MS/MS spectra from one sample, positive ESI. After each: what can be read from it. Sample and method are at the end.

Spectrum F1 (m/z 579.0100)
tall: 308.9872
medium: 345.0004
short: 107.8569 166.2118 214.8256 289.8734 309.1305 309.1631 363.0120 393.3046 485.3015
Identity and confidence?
Unassigned. Retention time: 2.2 min.

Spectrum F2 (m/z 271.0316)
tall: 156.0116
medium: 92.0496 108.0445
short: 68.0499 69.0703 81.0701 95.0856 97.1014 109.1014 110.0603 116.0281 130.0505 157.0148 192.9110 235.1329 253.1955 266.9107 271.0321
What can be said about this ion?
Putatively sulfamethizole (C9H10N4O2S2, [M+H]+): Cc1nnc(NS(=O)(=O)c2ccc(N)cc2)s1 No standard was run, so an isomer is possible. Compound class: Benzenoids / Benzene and substituted derivatives. Retention time: 2.3 min.
Fragment ions: m/z 271.0321 C9H11N4O2S2+ precursor | m/z 156.0116 C6H6NO2S+ (*S(=O)(=O)c1ccc(N)cc1) | m/z 116.0281 C3H6N3S+ | m/z 110.0603 C6H8NO+ | m/z 108.0445 C6H6NO+ | m/z 92.0496 C6H6N+ (*c1ccc(N)cc1)

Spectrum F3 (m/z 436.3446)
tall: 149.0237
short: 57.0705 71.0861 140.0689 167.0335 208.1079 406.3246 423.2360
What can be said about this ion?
Ion C26H46NO4+, likely [M+NH4]+ of C26H42O4; structure open. Class: Benzene and substituted derivatives. Retention time: 2.3 min.
Candidates for C26H42O4 [M+NH4]+, with the chance of each: Dinonyl phthalate, CCCCCCCCCOC(=O)c1ccccc1C(=O)OCCCCCCCCC (0.11) | Octyl decyl phthalate, CCCCCCCCCCOC(=O)c1ccccc1C(=O)OCCCCCCCC (0.05) | 1-O-heptyl 2-O-undecyl benzene-1,2-dicarboxylate, CCCCCCCCCCCOC(=O)c1ccccc1C(=O)OCCCCCCC (0.04) | bis(2-ethylheptyl) benzene-1,2-dicarboxylate, CCCCCC(CC)COC(=O)c1ccccc1C(=O)OCC(CC)CCCCC (0.03) | something else (0.77)
Fragment ions: m/z 167.0335 C8H7O4+ | m/z 149.0237 C8H5O3+ | m/z 71.0861 C5H11+ | m/z 57.0705 C4H9+

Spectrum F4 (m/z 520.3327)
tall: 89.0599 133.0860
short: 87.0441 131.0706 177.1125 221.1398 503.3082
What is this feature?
Neutral formula C22H46O12 ([M+NH4]+); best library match undecaethylene glycol, SMILES O(CCOCCOCCOCCOCCO)CCOCCOCCOCCOCCOCCO. Class: Organooxygen compounds. Retention time: 2.3 min.
Fragment ions: m/z 503.3082 C22H47O12+ | m/z 177.1125 C8H17O4+ (*CCOCCOCCOCCO) | m/z 133.0860 C6H13O3+ (*CCOCCOCCO) | m/z 131.0706 C6H11O3+ | m/z 89.0599 C4H9O2+ (*CCOCCO) | m/z 87.0441 C4H7O2+

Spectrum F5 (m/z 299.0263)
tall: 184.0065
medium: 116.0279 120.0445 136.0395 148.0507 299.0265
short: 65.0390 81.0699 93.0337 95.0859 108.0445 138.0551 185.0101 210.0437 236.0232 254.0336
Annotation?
Level 3: related to the [M+H]+ ion of sulfamethizole, Cc1nnc(NS(=O)(=O)c2ccc(N)cc2)s1, with +CO (+27.9949 Da). Formula C10H10N4O3S2, [M+H]+. The scaffold is a hypothesis. Retention time: 2.3 min.
Fragment ions: m/z 299.0265 C10H11N4O3S2+ precursor | m/z 184.0065 C7H6NO3S+ | m/z 148.0507 C7H6N3O+ | m/z 138.0551 C7H8NO2+ | m/z 136.0395 C7H6NO2+ | m/z 120.0445 C7H6NO+ | m/z 116.0279 C3H6N3S+ | m/z 108.0445 C6H6NO+ | m/z 93.0337 C6H5O+ | m/z 65.0390 C5H5+

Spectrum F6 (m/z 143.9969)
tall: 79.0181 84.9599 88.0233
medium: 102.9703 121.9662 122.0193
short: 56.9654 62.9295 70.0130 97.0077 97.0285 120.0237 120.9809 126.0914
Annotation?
No annotation. Retention time: 2.4 min.

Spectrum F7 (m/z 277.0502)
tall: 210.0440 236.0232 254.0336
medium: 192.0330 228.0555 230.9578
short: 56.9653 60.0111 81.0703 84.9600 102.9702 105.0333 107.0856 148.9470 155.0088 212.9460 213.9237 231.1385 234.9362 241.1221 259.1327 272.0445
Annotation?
Not annotated. Retention time: 2.5 min.

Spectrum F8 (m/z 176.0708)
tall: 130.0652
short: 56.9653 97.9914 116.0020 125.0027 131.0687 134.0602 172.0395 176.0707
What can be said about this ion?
Ion C10H10NO2+, likely [M+H]+ of C10H9NO2; structure open. Retention time: 2.6 min.
Candidates for C10H9NO2 [M+H]+, with the chance of each: Indole-3-acetic acid, O=C(O)Cc1c[nH]c2ccccc12 (0.29) | something else (0.71)
Fragment ions: m/z 176.0707 C10H10NO2+ precursor | m/z 134.0602 C8H8NO+ | m/z 130.0652 C9H8N+

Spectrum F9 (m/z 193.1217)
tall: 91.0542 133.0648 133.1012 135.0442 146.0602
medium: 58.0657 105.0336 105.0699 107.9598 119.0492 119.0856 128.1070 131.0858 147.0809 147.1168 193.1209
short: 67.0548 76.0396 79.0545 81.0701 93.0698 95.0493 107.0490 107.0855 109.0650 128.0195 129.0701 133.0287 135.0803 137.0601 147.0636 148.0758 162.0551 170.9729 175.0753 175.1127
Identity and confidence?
Composition C12H17O2+; not identified further. Retention time: 2.6 min.
Candidates, with the chance of each: Jasmonic acid, CCC=CCC1C(=O)CCC1CC(=O)O as [M+H-H2O]+ (0.27) | CC1(C)C2CC=C(C=CC(=O)O)C1C2 as [M+H]+ (0.08) | something else (0.65)
Fragment ions: m/z 193.1209 C12H17O2+ precursor | m/z 175.1127 C12H15O+ | m/z 147.1168 C11H15+ | m/z 147.0809 C10H11O+ | m/z 137.0601 C8H9O2+ | m/z 135.0803 C9H11O+ | m/z 135.0442 C8H7O2+ | m/z 133.1012 C10H13+ | m/z 133.0648 C9H9O+ | m/z 131.0858 C10H11+ | m/z 119.0856 C9H11+ | m/z 119.0492 C8H7O+ | m/z 109.0650 C7H9O+ | m/z 107.0490 C7H7O+ | m/z 105.0699 C8H9+ | m/z 105.0336 C7H5O+ | m/z 95.0493 C6H7O+ | m/z 93.0698 C7H9+ | m/z 91.0542 C7H7+ | m/z 81.0701 C6H9+ | m/z 67.0548 C5H7+

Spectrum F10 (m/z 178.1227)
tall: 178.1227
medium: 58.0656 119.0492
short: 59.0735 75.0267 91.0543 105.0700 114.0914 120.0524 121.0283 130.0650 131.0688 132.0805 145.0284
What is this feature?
Composition C11H16NO+; not identified further. Retention time: 2.7 min.
Candidates for C11H16NO [M]+, with the chance of each: (3-formylphenyl)methyl-trimethylazanium, C[N+](C)(C)Cc1cccc(C=O)c1 (0.30) | (2-formylphenyl)methyl-trimethylazanium, C[N+](C)(C)Cc1ccccc1C=O (0.27) | trimethyl(phenacyl)azanium, C[N+](C)(C)CC(=O)c1ccccc1 (0.16) | (4-formylphenyl)methyl-trimethylazanium, C[N+](C)(C)Cc1ccc(C=O)cc1 (0.04) | something else (0.23)
Fragment ions: m/z 178.1227 C11H16NO+ precursor | m/z 119.0492 C8H7O+ | m/z 114.0914 C6H12NO+ | m/z 91.0543 C7H7+ | m/z 58.0656 C3H8N+

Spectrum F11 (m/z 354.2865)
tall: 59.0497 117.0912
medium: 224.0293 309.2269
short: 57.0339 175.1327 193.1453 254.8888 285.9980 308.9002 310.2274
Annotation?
Ion C17H40NO6+, likely [M+NH4]+ of C17H36O6; structure open. Class: Organooxygen compounds. Retention time: 2.8 min.
Candidates for C17H36O6 [M+NH4]+, with the chance of each: CCOCC(C)OCC(C)OCC(C)OCC(C)OCC(C)O (0.46) | CCOC(C)COC(C)COC(C)COC(C)COC(C)CO (0.29) | something else (0.25)
Fragment ions: m/z 309.2269 C15H33O6+ | m/z 175.1327 C9H19O3+ | m/z 117.0912 C6H13O2+ | m/z 59.0497 C3H7O+ | m/z 57.0339 C3H5O+

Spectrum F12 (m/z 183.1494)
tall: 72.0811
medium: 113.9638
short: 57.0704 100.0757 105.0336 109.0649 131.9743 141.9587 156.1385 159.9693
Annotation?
Composition C10H19N2O+; not identified further. Retention time: 2.9 min.
Fragment ions: m/z 156.1385 C9H18NO+ | m/z 100.0757 C5H10NO+ | m/z 72.0811 C4H10N+ | m/z 57.0704 C4H9+

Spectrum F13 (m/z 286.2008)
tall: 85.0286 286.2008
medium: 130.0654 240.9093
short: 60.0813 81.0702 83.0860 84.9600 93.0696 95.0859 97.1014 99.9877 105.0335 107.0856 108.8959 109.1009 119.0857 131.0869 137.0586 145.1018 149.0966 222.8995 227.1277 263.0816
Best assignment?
Lipid: CAR 8:1 (C15H27NO4, [M+H]+). The chain is known only by its carbons and double bonds. Retention time: 2.9 min.
Fragment ions: m/z 286.2008 C15H28NO4+ precursor | m/z 227.1277 C12H19O4+ | m/z 149.0966 C10H13O+ | m/z 130.0654 C9H8N+ | m/z 119.0857 C9H11+ | m/z 109.1009 C8H13+ | m/z 107.0856 C8H11+ | m/z 97.1014 C7H13+ | m/z 95.0859 C7H11+ | m/z 93.0696 C7H9+ | m/z 85.0286 C4H5O2+ | m/z 83.0860 C6H11+ | m/z 81.0702 C6H9+ | m/z 60.0813 C3H10N+

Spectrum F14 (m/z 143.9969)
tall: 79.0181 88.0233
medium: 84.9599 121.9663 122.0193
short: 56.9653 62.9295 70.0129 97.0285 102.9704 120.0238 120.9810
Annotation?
Unknown. Retention time: 2.9 min.

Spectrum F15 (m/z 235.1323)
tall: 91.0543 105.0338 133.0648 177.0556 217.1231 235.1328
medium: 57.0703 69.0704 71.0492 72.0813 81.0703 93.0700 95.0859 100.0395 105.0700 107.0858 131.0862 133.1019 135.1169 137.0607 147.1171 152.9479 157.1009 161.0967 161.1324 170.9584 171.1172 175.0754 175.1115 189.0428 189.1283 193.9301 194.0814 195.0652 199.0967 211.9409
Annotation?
Composition C14H19O3+; not identified further. Retention time: 3.0 min.
Fragment ions: m/z 235.1328 C14H19O3+ precursor | m/z 217.1231 C14H17O2+ | m/z 189.1283 C13H17O+ | m/z 177.0556 C10H9O3+ | m/z 175.1115 C12H15O+ | m/z 175.0754 C11H11O2+ | m/z 171.1172 C13H15+ | m/z 161.1324 C12H17+ | m/z 161.0967 C11H13O+ | m/z 157.1009 C12H13+ | m/z 147.1171 C11H15+ | m/z 137.0607 C8H9O2+ | m/z 135.1169 C10H15+ | m/z 133.1019 C10H13+ | m/z 133.0648 C9H9O+ | m/z 131.0862 C10H11+ | m/z 107.0858 C8H11+ | m/z 105.0700 C8H9+ | m/z 105.0338 C7H5O+ | m/z 95.0859 C7H11+ | m/z 93.0700 C7H9+ | m/z 91.0543 C7H7+ | m/z 81.0703 C6H9+ | m/z 71.0492 C4H7O+ | m/z 69.0704 C5H9+ | m/z 57.0703 C4H9+

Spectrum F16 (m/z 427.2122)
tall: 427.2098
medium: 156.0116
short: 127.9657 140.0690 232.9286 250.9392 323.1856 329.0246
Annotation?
No annotation. Retention time: 3.2 min.

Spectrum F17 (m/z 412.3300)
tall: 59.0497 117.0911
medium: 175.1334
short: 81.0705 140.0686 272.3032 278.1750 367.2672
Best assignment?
Ion C20H46NO7+, likely [M+NH4]+ of C20H42O7; structure open. Class: Organooxygen compounds. Retention time: 3.2 min.
Candidates for C20H42O7 [M+NH4]+, with the chance of each: CCOC(C)COC(C)COC(C)COC(C)COC(C)COC(C)CO (0.46) | CCOCC(C)OCC(C)OCC(C)OCC(C)OCC(C)OCC(C)O (0.27) | something else (0.27)
Fragment ions: m/z 175.1334 C9H19O3+ | m/z 117.0911 C6H13O2+ | m/z 81.0705 C6H9+ | m/z 59.0497 C3H7O+

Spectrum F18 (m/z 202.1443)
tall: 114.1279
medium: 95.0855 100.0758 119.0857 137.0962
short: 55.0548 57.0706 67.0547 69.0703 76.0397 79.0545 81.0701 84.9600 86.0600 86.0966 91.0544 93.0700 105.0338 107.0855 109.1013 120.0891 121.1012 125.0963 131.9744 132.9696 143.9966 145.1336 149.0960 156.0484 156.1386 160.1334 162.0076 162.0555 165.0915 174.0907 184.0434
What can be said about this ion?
Ion C10H20NO3+, likely [M+H]+ of C10H19NO3; structure open. Class: Carboxylic acids and derivatives. Retention time: 3.2 min.
Candidates for C10H19NO3 [M+H]+, with the chance of each: N-Acetylaminooctanoic acid, CCCCCCC(NC(C)=O)C(=O)O (0.44) | something else (0.56)
Fragment ions: m/z 160.1334 C8H18NO2+ | m/z 156.1386 C9H18NO+ | m/z 149.0960 C10H13O+ | m/z 137.0962 C9H13O+ | m/z 125.0963 C8H13O+ | m/z 121.1012 C9H13+ | m/z 119.0857 C9H11+ | m/z 114.1279 C7H16N+ | m/z 109.1013 C8H13+ | m/z 107.0855 C8H11+ | m/z 105.0338 C7H5O+ | m/z 100.0758 C5H10NO+ | m/z 95.0855 C7H11+ | m/z 93.0700 C7H9+ | m/z 91.0544 C7H7+ | m/z 86.0966 C5H12N+ | m/z 81.0701 C6H9+ | m/z 79.0545 C6H7+ | m/z 69.0703 C5H9+ | m/z 67.0547 C5H7+ | m/z 57.0706 C4H9+ | m/z 55.0548 C4H7+

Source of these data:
Acquired on: Q Exactive
Run type: blank
Method: C18 positive ESI, Q Exactive
Title: Amerindians UrbanizationGradient
MassIVE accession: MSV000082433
